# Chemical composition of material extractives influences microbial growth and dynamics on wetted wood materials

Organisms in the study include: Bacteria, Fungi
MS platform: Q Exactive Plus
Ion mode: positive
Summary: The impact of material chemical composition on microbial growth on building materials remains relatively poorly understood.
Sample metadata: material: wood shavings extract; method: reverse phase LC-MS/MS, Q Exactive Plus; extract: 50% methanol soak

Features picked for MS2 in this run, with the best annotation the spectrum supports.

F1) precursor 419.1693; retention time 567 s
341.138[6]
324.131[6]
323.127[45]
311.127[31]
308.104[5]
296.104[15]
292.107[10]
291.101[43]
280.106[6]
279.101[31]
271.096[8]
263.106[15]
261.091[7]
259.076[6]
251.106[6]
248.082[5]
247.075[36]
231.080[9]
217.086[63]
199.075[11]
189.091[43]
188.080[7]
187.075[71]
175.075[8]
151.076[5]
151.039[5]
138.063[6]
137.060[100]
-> C22H27O8+; most likely C22H26O8 as [M+H]+. No structure assigned. Confidence 0.96.
Structure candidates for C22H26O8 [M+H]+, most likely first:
  Olivil monoacetate, COc1cc(CC2(O)COC(c3ccc(O)c(OC)c3)C2COC(C)=O)ccc1O: 0.15
  other: 0.85
Fragment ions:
  341.138 C20H21O5+ (C2H6O3 lost)
  323.127 C20H19O4+ (C2H8O4 lost)
  311.127 C19H19O4+ (C3H8O4 lost)
  291.101 C19H15O3+ (C3H12O5 lost)
  271.096 C16H15O4+ (C6H12O4 lost)
  251.106 C17H15O2+ (C5H12O6 lost)
  217.086 C13H13O3+
  199.075 C13H11O2+
  189.091 C12H13O2+
  187.075 C12H11O2+
  175.075 C11H11O2+
  151.076 C9H11O2+
  151.039 C8H7O3+
  137.060 C8H9O2+

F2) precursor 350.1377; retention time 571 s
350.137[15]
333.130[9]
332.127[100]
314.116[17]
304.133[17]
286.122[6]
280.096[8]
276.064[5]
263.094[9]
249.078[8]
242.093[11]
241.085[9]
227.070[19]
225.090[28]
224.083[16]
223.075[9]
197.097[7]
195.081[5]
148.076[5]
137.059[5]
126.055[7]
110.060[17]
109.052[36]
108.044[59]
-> The ion is C21H20NO4+. Confidence 0.91.
Fragment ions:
  350.137 C21H20NO4+ (precursor)
  332.127 C21H18NO3+ (H2O lost)
  314.116 C21H16NO2+ (2 H2O lost)
  304.133 C20H18NO2+ (CH2O2 lost)
  286.122 C20H16NO+ (CH2O2 + H2O lost)
  280.096 C17H14NO3+ (C4H6O lost)
  276.064 C17H10NO3+ (C4H10O lost)
  241.085 C15H13O3+ (C6H7NO lost)
  227.070 C14H11O3+ (C7H9NO lost)
  225.090 C15H13O2+ (C6H7NO2 lost)
  223.075 C15H11O2+ (C6H9NO2 lost)
  197.097 C14H13O+ (C7H7NO3 lost)
  195.081 C14H11O+ (C7H9NO3 lost)
  148.076 C9H10NO+
  137.059 C8H9O2+
  126.055 C6H8NO2+
  110.060 C6H8NO+
  108.044 C6H6NO+

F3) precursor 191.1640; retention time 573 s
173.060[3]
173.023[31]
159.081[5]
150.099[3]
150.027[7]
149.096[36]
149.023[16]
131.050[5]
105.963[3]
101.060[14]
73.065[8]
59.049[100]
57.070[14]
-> C10H23O3+; most likely C10H22O3 as [M+H]+. No structure assigned. Likely class: Organooxygen compounds. Confidence 0.91.
Structure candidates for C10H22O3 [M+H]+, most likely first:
  1-(1-butoxypropan-2-yloxy)propan-2-ol, CCCCOCC(C)OCC(C)O: 0.17
  3-(3-butoxypropoxy)propan-1-ol, CCCCOCCCOCCCO (in silico): 0.03
  other: 0.80
Fragment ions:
  101.060 C5H9O2+ (C5H14O lost)
  73.065 C4H9O+ (C6H14O2 lost)
  59.049 C3H7O+ (C7H16O2 lost)
  57.070 C4H9+ (C6H14O3 lost)

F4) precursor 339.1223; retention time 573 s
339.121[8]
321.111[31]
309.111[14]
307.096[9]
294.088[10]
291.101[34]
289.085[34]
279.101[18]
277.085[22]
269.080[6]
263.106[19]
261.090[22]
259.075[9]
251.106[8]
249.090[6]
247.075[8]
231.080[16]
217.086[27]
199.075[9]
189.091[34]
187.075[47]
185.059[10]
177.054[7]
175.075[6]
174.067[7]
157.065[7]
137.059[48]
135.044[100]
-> The ion is C20H19O5+. Confidence 1.00.
Fragment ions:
  339.121 C20H19O5+ (precursor)
  321.111 C20H17O4+ (H2O lost)
  309.111 C19H17O4+ (CH2O lost)
  307.096 C19H15O4+ (CH4O lost)
  291.101 C19H15O3+ (CH4O2 lost)
  289.085 C19H13O3+ (CH6O2 lost)
  279.101 C18H15O3+ (C2H4O2 lost)
  277.085 C18H13O3+ (C2H6O2 lost)
  269.080 C16H13O4+ (C4H6O lost)
  263.106 C18H15O2+ (C2H4O3 lost)
  261.090 C18H13O2+ (C2H6O3 lost)
  259.075 C18H11O2+ (C2H8O3 lost)
  251.106 C17H15O2+ (C3H4O3 lost)
  249.090 C17H13O2+ (C3H6O3 lost)
  247.075 C17H11O2+ (C3H8O3 lost)
  231.080 C17H11O+ (C3H8O4 lost)
  217.086 C13H13O3+ (C7H6O2 lost)
  199.075 C13H11O2+ (C7H8O3 lost)
  189.091 C12H13O2+ (C8H6O3 lost)
  187.075 C12H11O2+ (C8H8O3 lost)
  185.059 C12H9O2+ (C8H10O3 lost)
  177.054 C10H9O3+ (C10H10O2 lost)
  175.075 C11H11O2+ (C9H8O3 lost)
  157.065 C11H9O+ (C9H10O4 lost)
  137.059 C8H9O2+
  135.044 C8H7O2+

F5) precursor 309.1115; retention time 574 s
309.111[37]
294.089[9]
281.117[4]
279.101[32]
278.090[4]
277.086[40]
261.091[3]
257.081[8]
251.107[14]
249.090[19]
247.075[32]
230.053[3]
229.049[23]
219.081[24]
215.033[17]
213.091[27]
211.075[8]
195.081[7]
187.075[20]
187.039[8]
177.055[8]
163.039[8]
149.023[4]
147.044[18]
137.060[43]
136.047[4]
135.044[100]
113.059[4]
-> The ion is C19H17O4+. Confidence 0.97.
Structure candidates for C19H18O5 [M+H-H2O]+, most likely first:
  COc1cc(C=CCO)cc2c1OC(c1ccc3c(c1)OCO3)C2 (in silico): 0.12
  C=Cc1c(O)c(OC)cc2c1OC(c1ccc3c(c1)OCO3)C2C: 0.07
  other: 0.81
Fragment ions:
  309.111 C19H17O4+ (precursor)
  279.101 C18H15O3+ (CH2O lost)
  277.086 C18H13O3+ (CH4O lost)
  257.081 C15H13O4+ (C4H4 lost)
  251.107 C17H15O2+ (C2H2O2 lost)
  249.090 C17H13O2+ (C2H4O2 lost)
  247.075 C17H11O2+ (C2H6O2 lost)
  229.049 C13H9O4+ (C6H8 lost)
  219.081 C16H11O+ (C3H6O3 lost)
  215.033 C12H7O4+ (C7H10 lost)
  213.091 C14H13O2+ (C5H4O2 lost)
  211.075 C14H11O2+ (C5H6O2 lost)
  195.081 C14H11O+ (C5H6O3 lost)
  187.075 C12H11O2+ (C7H6O2 lost)
  187.039 C11H7O3+ (C8H10O lost)
  177.055 C10H9O3+ (C9H8O lost)
  163.039 C9H7O3+ (C10H10O lost)
  147.044 C9H7O2+ (C10H10O2 lost)
  137.060 C8H9O2+ (C11H8O2 lost)
  135.044 C8H7O2+ (C11H10O2 lost)
  113.059 C6H9O2+ (C13H8O2 lost)

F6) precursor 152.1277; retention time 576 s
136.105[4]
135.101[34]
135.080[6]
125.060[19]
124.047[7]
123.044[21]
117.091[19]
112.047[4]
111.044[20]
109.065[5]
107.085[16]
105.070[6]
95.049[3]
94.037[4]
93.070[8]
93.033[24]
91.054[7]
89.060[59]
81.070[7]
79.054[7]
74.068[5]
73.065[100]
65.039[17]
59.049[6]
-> C6H18NO3+; most likely C6H14O3 as [M+NH4]+. No structure assigned. Likely class: Organooxygen compounds. Confidence 0.97.
Structure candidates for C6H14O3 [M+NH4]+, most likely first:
  2-(2-Ethoxyethoxy)ethanol, CCOCCOCCO: 0.62
  other: 0.38
Fragment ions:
  135.101 C6H15O3+ (NH3 lost)
  117.091 C6H13O2+ (H2O + NH3 lost)
  89.060 C4H9O2+ (C2H9NO lost)
  81.070 C6H9+ (H9NO3 lost)
  73.065 C4H9O+ (C2H9NO2 lost)
  65.039 C5H5+ (CH13NO3 lost)
  59.049 C3H7O+ (C3H11NO2 lost)

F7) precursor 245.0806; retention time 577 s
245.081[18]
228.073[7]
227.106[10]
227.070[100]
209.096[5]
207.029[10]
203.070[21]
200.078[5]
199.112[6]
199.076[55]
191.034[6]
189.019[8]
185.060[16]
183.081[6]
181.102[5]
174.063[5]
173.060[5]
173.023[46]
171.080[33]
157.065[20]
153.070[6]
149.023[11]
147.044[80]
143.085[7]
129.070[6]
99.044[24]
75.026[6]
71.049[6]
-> C14H13O4+; most likely C14H12O4 as [M+H]+. No structure assigned. Confidence 0.83.
Fragment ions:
  245.081 C14H13O4+ (precursor)
  227.070 C14H11O3+ (H2O lost)
  203.070 C12H11O3+ (C2H2O lost)
  199.076 C13H11O2+ (CH2O2 lost)
  191.034 C10H7O4+ (C4H6 lost)
  185.060 C12H9O2+ (C2H4O2 lost)
  183.081 C13H11O+ (CH2O3 lost)
  173.060 C11H9O2+ (C3H4O2 lost)
  171.080 C12H11O+ (C2H2O3 lost)
  157.065 C11H9O+ (C3H4O3 lost)
  153.070 C12H9+ (C2H4O4 lost)
  149.023 C8H5O3+ (C6H8O lost)
  147.044 C9H7O2+ (C5H6O2 lost)
  143.085 C11H11+ (C3H2O4 lost)
  129.070 C10H9+ (C4H4O4 lost)
  99.044 C5H7O2+ (C9H6O2 lost)
  71.049 C4H7O+ (C10H6O3 lost)

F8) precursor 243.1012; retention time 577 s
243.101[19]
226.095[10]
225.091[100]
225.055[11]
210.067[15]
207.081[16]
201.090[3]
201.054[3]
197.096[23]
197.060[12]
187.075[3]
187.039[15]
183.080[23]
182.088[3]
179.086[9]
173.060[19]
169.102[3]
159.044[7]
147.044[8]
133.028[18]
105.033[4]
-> C15H15O3+; most likely C15H14O3 as [M+H]+. No structure assigned. Confidence 1.00.
Structure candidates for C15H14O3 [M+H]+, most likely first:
  Dunnione, (S)-, CC1OC2=C(C(=O)C(=O)c3ccccc32)C1(C)C: 0.39
  2,2-dimethyl-4a,10a-dihydrobenzo[g]chromene-5,10-dione, CC1(C)C=CC2C(=O)c3ccccc3C(=O)C2O1: 0.12
  CC1(C)C2=C(CC1O)C(=O)c1ccccc1C2=O: 0.08
  3-(3-methylbut-2-en-2-yl)naphthalene-1,2,4-trione, CC(C)=C(C)C1C(=O)C(=O)c2ccccc2C1=O: 0.03
  other: 0.38
Fragment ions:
  243.101 C15H15O3+ (precursor)
  225.091 C15H13O2+ (H2O lost)
  207.081 C15H11O+ (2 H2O lost)
  197.096 C14H13O+ (CH2O2 lost)
  197.060 C13H9O2+ (C2H6O lost)
  187.039 C11H7O3+ (C4H8 lost)
  183.080 C13H11O+ (C2H4O2 lost)
  179.086 C14H11+ (CH2O2 + H2O lost)
  173.060 C11H9O2+ (C4H6O lost)
  159.044 C10H7O2+ (C5H8O lost)
  147.044 C9H7O2+ (C6H8O lost)
  133.028 C8H5O2+ (C7H10O lost)

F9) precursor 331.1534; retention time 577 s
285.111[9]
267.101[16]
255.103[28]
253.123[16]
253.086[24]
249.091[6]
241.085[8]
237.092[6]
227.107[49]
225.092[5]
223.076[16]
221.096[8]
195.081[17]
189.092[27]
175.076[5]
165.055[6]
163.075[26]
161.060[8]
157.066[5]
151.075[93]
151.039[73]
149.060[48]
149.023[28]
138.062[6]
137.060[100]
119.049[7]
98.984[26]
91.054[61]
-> C19H23O5+; most likely C19H22O5 as [M+H]+. No structure assigned. Confidence 0.92.
Fragment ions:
  285.111 C17H17O4+ (C2H6O lost)
  267.101 C17H15O3+ (C2H8O2 lost)
  255.103 C16H15O3+ (C3H8O2 lost)
  253.123 C17H17O2+ (C2H6O3 lost)
  253.086 C16H13O3+ (C3H10O2 lost)
  249.091 C17H13O2+ (C2H10O3 lost)
  241.085 C15H13O3+ (C4H10O2 lost)
  237.092 C16H13O2+ (C3H10O3 lost)
  227.107 C15H15O2+ (C4H8O3 lost)
  225.092 C15H13O2+ (C4H10O3 lost)
  221.096 C16H13O+ (C3H10O4 lost)
  195.081 C14H11O+ (C5H12O4 lost)
  189.092 C12H13O2+ (C7H10O3 lost)
  175.076 C11H11O2+ (C8H12O3 lost)
  165.055 C9H9O3+ (C10H14O2 lost)
  163.075 C10H11O2+ (C9H12O3 lost)
  161.060 C10H9O2+ (C9H14O3 lost)
  157.066 C11H9O+ (C8H14O4 lost)
  151.075 C9H11O2+ (C10H12O3 lost)
  151.039 C8H7O3+ (C11H16O2 lost)
  149.060 C9H9O2+ (C10H14O3 lost)
  149.023 C8H5O3+ (C11H18O2 lost)
  137.060 C8H9O2+ (C11H14O3 lost)
  119.049 C8H7O+
  91.054 C7H7+

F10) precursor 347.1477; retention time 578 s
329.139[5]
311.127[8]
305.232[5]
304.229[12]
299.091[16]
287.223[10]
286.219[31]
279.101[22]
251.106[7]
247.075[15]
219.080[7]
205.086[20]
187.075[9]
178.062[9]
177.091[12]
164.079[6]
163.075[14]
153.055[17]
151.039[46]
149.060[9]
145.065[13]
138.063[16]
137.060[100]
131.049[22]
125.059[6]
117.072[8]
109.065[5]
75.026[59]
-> C19H23O6+; most likely C19H22O6 as [M+H]+. No structure assigned. Confidence 0.98.
Fragment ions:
  329.139 C19H21O5+ (H2O lost)
  311.127 C19H19O4+ (2 H2O lost)
  299.091 C17H15O5+ (C2H8O lost)
  279.101 C18H15O3+ (CH8O3 lost)
  251.106 C17H15O2+ (C2H8O4 lost)
  247.075 C17H11O2+ (C2H12O4 lost)
  219.080 C16H11O+ (C3H12O5 lost)
  205.086 C12H13O3+ (C7H10O3 lost)
  187.075 C12H11O2+ (C7H12O4 lost)
  177.091 C11H13O2+ (C8H10O4 lost)
  163.075 C10H11O2+ (C9H12O4 lost)
  153.055 C8H9O3+ (C11H14O3 lost)
  151.039 C8H7O3+ (C11H16O3 lost)
  149.060 C9H9O2+ (C10H14O4 lost)
  145.065 C10H9O+
  137.060 C8H9O2+
  131.049 C9H7O+
  125.059 C7H9O2+
  109.065 C7H9O+

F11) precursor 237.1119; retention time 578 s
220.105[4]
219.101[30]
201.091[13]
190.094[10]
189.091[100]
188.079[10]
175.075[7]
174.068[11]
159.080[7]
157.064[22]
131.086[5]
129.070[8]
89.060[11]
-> C13H17O4+; most likely C13H16O4 as [M+H]+. No structure assigned. Confidence 0.96.
Structure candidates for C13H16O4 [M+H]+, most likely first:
  COc1cc(C2OCC3COCC32)ccc1O: 0.34
  COc1cc(C23COCC2COC3)ccc1O: 0.14
  other: 0.52
Fragment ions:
  219.101 C13H15O3+ (H2O lost)
  201.091 C13H13O2+ (2 H2O lost)
  189.091 C12H13O2+ (CH4O2 lost)
  175.075 C11H11O2+ (C2H6O2 lost)
  159.080 C11H11O+ (C2H6O3 lost)
  157.064 C11H9O+ (C2H8O3 lost)
  131.086 C10H11+ (C3H6O4 lost)
  129.070 C10H9+ (C3H8O4 lost)
  89.060 C4H9O2+ (C9H8O2 lost)

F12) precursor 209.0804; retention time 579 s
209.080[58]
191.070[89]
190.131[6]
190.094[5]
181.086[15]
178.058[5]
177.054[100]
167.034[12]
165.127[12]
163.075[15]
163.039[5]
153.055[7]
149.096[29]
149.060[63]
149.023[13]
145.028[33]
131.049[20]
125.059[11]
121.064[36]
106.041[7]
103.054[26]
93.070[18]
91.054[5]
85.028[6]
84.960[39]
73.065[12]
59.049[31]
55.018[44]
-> C11H12O4, [M+H]+: Sinapaldehyde or an isomer (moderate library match). COc1cc(C=CC=O)cc(OC)c1O. Compound class: Benzenoids / Phenols.
Fragment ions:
  209.080 C11H13O4+ (precursor)
  191.070 C11H11O3+ (H2O lost)
  177.054 C10H9O3+ (CH4O lost)
  153.055 C8H9O3+ (C3H4O lost)
  149.060 C9H9O2+ (C2H4O2 lost)
  145.028 C9H5O2+ (C2H8O2 lost)
  131.049 C9H7O+ (C2H6O3 lost)
  121.064 C8H9O+ (C3H4O3 lost)
  103.054 C8H7+ (C3H6O4 lost)
  93.070 C7H9+ (C4H4O4 lost)
  91.054 C7H7+ (C4H6O4 lost)
  55.018 C3H3O+ (C8H10O3 lost)

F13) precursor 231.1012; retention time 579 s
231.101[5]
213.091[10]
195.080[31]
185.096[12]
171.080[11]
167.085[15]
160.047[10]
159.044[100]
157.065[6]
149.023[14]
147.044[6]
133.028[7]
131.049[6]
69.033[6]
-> The ion is C14H15O3+. Confidence 1.00.
Fragment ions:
  231.101 C14H15O3+ (precursor)
  213.091 C14H13O2+ (H2O lost)
  195.080 C14H11O+ (2 H2O lost)
  185.096 C13H13O+ (CH2O2 lost)
  171.080 C12H11O+ (C2H4O2 lost)
  167.085 C13H11+ (CH2O2 + H2O lost)
  159.044 C10H7O2+ (C4H8O lost)
  157.065 C11H9O+ (C3H6O2 lost)
  149.023 C8H5O3+ (C6H10 lost)
  147.044 C9H7O2+ (C5H8O lost)
  133.028 C8H5O2+ (C6H10O lost)
  131.049 C9H7O+ (C5H8O2 lost)
  69.033 C4H5O+ (C10H10O2 lost)

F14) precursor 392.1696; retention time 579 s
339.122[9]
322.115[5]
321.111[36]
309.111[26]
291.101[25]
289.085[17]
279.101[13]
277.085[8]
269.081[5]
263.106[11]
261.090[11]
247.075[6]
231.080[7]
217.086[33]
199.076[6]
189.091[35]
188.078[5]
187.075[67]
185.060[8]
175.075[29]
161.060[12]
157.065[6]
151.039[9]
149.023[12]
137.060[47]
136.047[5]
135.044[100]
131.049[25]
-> C20H26NO7+; most likely C20H22O7 as [M+NH4]+. No structure assigned. Likely class: Furanoid lignans. Confidence 1.00.
Fragment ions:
  339.122 C20H19O5+ (2 H2O + NH3 lost)
  321.111 C20H17O4+ (H9NO3 lost)
  309.111 C19H17O4+ (CH9NO3 lost)
  291.101 C19H15O3+ (CH11NO4 lost)
  289.085 C19H13O3+ (CH13NO4 lost)
  279.101 C18H15O3+ (C2H11NO4 lost)
  277.085 C18H13O3+ (C2H13NO4 lost)
  263.106 C18H15O2+ (C2H11NO5 lost)
  261.090 C18H13O2+ (C2H13NO5 lost)
  247.075 C17H11O2+ (C3H15NO5 lost)
  231.080 C17H11O+ (C3H15NO6 lost)
  217.086 C13H13O3+ (C7H13NO4 lost)
  199.076 C13H11O2+ (C7H15NO5 lost)
  189.091 C12H13O2+
  187.075 C12H11O2+
  185.060 C12H9O2+
  175.075 C11H11O2+
  161.060 C10H9O2+
  157.065 C11H9O+
  151.039 C8H7O3+
  149.023 C8H5O3+
  137.060 C8H9O2+
  135.044 C8H7O2+
  131.049 C9H7O+

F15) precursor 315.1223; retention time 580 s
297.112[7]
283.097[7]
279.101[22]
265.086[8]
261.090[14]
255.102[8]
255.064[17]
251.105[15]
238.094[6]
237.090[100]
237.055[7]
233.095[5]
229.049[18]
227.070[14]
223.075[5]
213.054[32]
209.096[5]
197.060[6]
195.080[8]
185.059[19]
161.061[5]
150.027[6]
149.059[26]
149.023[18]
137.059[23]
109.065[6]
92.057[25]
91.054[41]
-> C18H19O5+; most likely C18H18O5 as [M+H]+. No structure assigned. Confidence 0.83.
Fragment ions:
  297.112 C18H17O4+ (H2O lost)
  283.097 C17H15O4+ (CH4O lost)
  279.101 C18H15O3+ (2 H2O lost)
  265.086 C17H13O3+ (CH6O2 lost)
  261.090 C18H13O2+ (3 H2O lost)
  255.102 C16H15O3+ (C2H4O2 lost)
  255.064 C15H11O4+ (C3H8O lost)
  251.105 C17H15O2+ (CH2O2 + H2O lost)
  237.090 C16H13O2+ (C2H6O3 lost)
  237.055 C15H9O3+ (C3H10O2 lost)
  233.095 C17H13O+ (CH6O4 lost)
  229.049 C13H9O4+ (C5H10O lost)
  227.070 C14H11O3+ (C4H8O2 lost)
  223.075 C15H11O2+ (C3H8O3 lost)
  213.054 C13H9O3+ (C5H10O2 lost)
  209.096 C15H13O+ (C3H6O4 lost)
  197.060 C13H9O2+ (C5H10O3 lost)
  195.080 C14H11O+ (C4H8O4 lost)
  185.059 C12H9O2+ (C6H10O3 lost)
  161.061 C10H9O2+ (C8H10O3 lost)
  149.059 C9H9O2+ (C9H10O3 lost)
  149.023 C8H5O3+ (C10H14O2 lost)
  137.059 C8H9O2+ (C10H10O3 lost)
  109.065 C7H9O+
  91.054 C7H7+

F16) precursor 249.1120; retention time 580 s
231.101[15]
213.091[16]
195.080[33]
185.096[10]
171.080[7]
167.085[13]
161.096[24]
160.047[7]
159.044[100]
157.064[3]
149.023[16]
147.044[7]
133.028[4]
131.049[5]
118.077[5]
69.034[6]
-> C14H17O4+; most likely C14H16O4 as [M+H]+. No structure assigned. Confidence 0.88.
Fragment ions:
  231.101 C14H15O3+ (H2O lost)
  213.091 C14H13O2+ (2 H2O lost)
  195.080 C14H11O+ (3 H2O lost)
  185.096 C13H13O+ (CH2O2 + H2O lost)
  171.080 C12H11O+ (C2H6O3 lost)
  167.085 C13H11+ (CH6O4 lost)
  161.096 C11H13O+ (C3H4O3 lost)
  159.044 C10H7O2+ (C4H10O2 lost)
  149.023 C8H5O3+ (C6H12O lost)
  147.044 C9H7O2+ (C5H10O2 lost)
  133.028 C8H5O2+ (C6H12O2 lost)
  131.049 C9H7O+ (C5H10O3 lost)
  69.034 C4H5O+ (C10H12O3 lost)

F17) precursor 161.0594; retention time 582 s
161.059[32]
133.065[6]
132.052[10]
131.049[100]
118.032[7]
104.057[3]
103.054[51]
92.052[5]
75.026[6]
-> The ion is C10H9O2+. Confidence 1.00.
Fragment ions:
  161.059 C10H9O2+ (precursor)
  133.065 C9H9O+ (CO lost)
  131.049 C9H7O+ (CH2O lost)
  103.054 C8H7+ (C2H2O2 lost)

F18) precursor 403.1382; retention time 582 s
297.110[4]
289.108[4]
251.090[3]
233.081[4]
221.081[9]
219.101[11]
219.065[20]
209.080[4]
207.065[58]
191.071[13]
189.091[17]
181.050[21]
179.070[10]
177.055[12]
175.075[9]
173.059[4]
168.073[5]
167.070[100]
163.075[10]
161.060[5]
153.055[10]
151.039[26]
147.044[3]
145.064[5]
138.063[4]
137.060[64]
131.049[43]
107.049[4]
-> The ion is C21H23O8+. Confidence 1.00.
Fragment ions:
  289.108 C16H17O5+ (C5H6O3 lost)
  221.081 C12H13O4+ (C9H10O4 lost)
  219.101 C13H15O3+ (C8H8O5 lost)
  219.065 C12H11O4+ (C9H12O4 lost)
  207.065 C11H11O4+ (C10H12O4 lost)
  191.071 C11H11O3+
  189.091 C12H13O2+
  181.050 C9H9O4+
  179.070 C10H11O3+
  177.055 C10H9O3+
  175.075 C11H11O2+
  173.059 C11H9O2+
  167.070 C9H11O3+
  163.075 C10H11O2+
  161.060 C10H9O2+
  153.055 C8H9O3+
  151.039 C8H7O3+
  145.064 C10H9O+
  137.060 C8H9O2+
  131.049 C9H7O+

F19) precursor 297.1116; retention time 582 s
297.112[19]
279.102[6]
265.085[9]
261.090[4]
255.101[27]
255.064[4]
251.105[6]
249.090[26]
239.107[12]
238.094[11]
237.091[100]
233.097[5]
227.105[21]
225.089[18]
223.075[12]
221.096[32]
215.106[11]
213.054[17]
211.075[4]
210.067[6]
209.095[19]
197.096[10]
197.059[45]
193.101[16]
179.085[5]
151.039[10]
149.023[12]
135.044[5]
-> The ion is C18H17O4+. Confidence 0.98.
Fragment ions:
  297.112 C18H17O4+ (precursor)
  279.102 C18H15O3+ (H2O lost)
  265.085 C17H13O3+ (CH4O lost)
  261.090 C18H13O2+ (2 H2O lost)
  255.101 C16H15O3+ (C2H2O lost)
  255.064 C15H11O4+ (C3H6 lost)
  251.105 C17H15O2+ (CH2O2 lost)
  249.090 C17H13O2+ (CH4O2 lost)
  239.107 C16H15O2+ (C2H2O2 lost)
  237.091 C16H13O2+ (C2H4O2 lost)
  233.097 C17H13O+ (CH2O2 + H2O lost)
  227.105 C15H15O2+ (C3H2O2 lost)
  225.089 C15H13O2+ (C3H4O2 lost)
  223.075 C15H11O2+ (C3H6O2 lost)
  221.096 C16H13O+ (C2H4O3 lost)
  215.106 C14H15O2+ (C4H2O2 lost)
  213.054 C13H9O3+ (C5H8O lost)
  211.075 C14H11O2+ (C4H6O2 lost)
  209.095 C15H13O+ (C3H4O3 lost)
  197.096 C14H13O+ (C4H4O3 lost)
  197.059 C13H9O2+ (C5H8O2 lost)
  193.101 C15H13+ (C3H4O4 lost)
  179.085 C14H11+ (C4H6O4 lost)
  151.039 C8H7O3+ (C10H10O lost)
  149.023 C8H5O3+ (C10H12O lost)
  135.044 C8H7O2+ (C10H10O2 lost)

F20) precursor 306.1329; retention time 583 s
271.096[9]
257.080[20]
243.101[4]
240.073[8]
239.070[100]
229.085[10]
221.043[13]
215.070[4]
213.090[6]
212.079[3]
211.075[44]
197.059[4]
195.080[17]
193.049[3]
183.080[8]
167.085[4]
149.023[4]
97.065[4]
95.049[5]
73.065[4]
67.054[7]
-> C16H20NO5+; most likely C16H16O5 as [M+NH4]+. No structure assigned. Confidence 0.93.
Fragment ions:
  271.096 C16H15O4+ (H2O + NH3 lost)
  257.080 C15H13O4+ (CH7NO lost)
  243.101 C15H15O3+ (CH5NO2 lost)
  239.070 C15H11O3+ (CH9NO2 lost)
  229.085 C14H13O3+ (C2H7NO2 lost)
  221.043 C11H9O5+ (C5H11N lost)
  215.070 C13H11O3+ (C3H9NO2 lost)
  213.090 C14H13O2+ (C2H7NO3 lost)
  211.075 C14H11O2+ (C2H9NO3 lost)
  197.059 C13H9O2+ (C3H11NO3 lost)
  195.080 C14H11O+ (C2H9NO4 lost)
  183.080 C13H11O+ (C3H9NO4 lost)
  167.085 C13H11+ (C3H9NO5 lost)
  149.023 C8H5O3+ (C8H15NO2 lost)
  97.065 C6H9O+
  95.049 C6H7O+
  73.065 C4H9O+
  67.054 C5H7+
